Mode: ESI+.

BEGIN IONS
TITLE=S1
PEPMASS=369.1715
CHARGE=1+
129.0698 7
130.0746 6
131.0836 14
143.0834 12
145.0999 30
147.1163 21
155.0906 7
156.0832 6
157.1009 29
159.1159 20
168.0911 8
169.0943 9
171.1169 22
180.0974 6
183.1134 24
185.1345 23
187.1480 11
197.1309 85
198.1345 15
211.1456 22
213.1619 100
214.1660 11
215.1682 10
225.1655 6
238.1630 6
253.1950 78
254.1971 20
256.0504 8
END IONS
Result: Level 3: C19H28O5S | [M+H]+ | dehydroepiandrosterone sulfate or isomer | CC12CCC3C(CC=C4CC(OS(=O)(=O)O)CCC43C)C1CCC2=O. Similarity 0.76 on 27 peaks. Retention 4.5 min.
Peak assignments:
- m/z 129.0698 C10H9+
- m/z 131.0836 C10H11+
- m/z 143.0834 C11H11+
- m/z 145.0999 C11H13+
- m/z 147.1163 C11H15+
- m/z 157.1009 C12H13+
- m/z 159.1159 C12H15+
- m/z 183.1134 C14H15+
- m/z 185.1345 C11H21S+
- m/z 197.1309 C15H17+
- m/z 211.1456 C16H19+
- m/z 213.1619 C16H21+
- m/z 225.1655 C14H25S+
- m/z 253.1950 C16H29S+

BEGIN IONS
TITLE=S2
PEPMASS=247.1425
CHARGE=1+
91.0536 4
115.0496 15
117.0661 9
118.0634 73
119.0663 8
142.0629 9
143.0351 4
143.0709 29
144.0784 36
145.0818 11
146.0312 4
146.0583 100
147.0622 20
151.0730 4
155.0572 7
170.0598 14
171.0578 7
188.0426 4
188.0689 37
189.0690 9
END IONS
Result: Composition C14H19N2O2+; not identified further. (p = 1.00). Retention 1.2 min.
Peak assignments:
- m/z 115.0496 C4H7N2O2+
- m/z 117.0661 C4H9N2O2+
- m/z 118.0634 C8H8N+
- m/z 142.0629 C10H8N+
- m/z 144.0784 C10H10N+
- m/z 146.0583 C9H8NO+
- m/z 151.0730 C9H11O2+ (loss of C5H8N2)
- m/z 170.0598 C11H8NO+ (loss of C3H11NO)
- m/z 188.0689 C11H10NO2+ (loss of C3H9N)

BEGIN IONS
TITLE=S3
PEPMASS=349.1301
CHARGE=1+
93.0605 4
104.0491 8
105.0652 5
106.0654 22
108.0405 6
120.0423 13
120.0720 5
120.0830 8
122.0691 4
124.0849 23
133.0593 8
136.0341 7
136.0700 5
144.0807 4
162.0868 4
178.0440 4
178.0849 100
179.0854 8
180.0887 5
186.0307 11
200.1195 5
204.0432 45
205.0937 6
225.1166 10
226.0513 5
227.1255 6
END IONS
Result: Ion C16H21N4O3S+, likely [M+H]+ of C16H20N4O3S; structure open. Class: Benzene and substituted derivatives. (p = 0.93). Retention 3.7 min.
Peak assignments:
- m/z 104.0491 C7H6N+
- m/z 105.0652 C3H9N2O2+
- m/z 106.0654 C7H8N+
- m/z 120.0423 C7H6NO+
- m/z 120.0830 C5H14NS+
- m/z 122.0691 C6H8N3+
- m/z 124.0849 C6H10N3+
- m/z 133.0593 C4H9N2O3+
- m/z 136.0700 C3H10N3O3+
- m/z 162.0868 C5H12N3O3+
- m/z 178.0849 C10H12NO2+
- m/z 205.0937 C11H13N2O2+
- m/z 225.1166 C10H17N4S+
- m/z 226.0513 C10H12NO3S+
- m/z 227.1255 C13H15N4+

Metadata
Source: Homo sapiens
Instrument: maXis
Material: plasma
Data set: S aureus infection biomarkers
Keywords: GNPS, Metabolomics, plasma, human
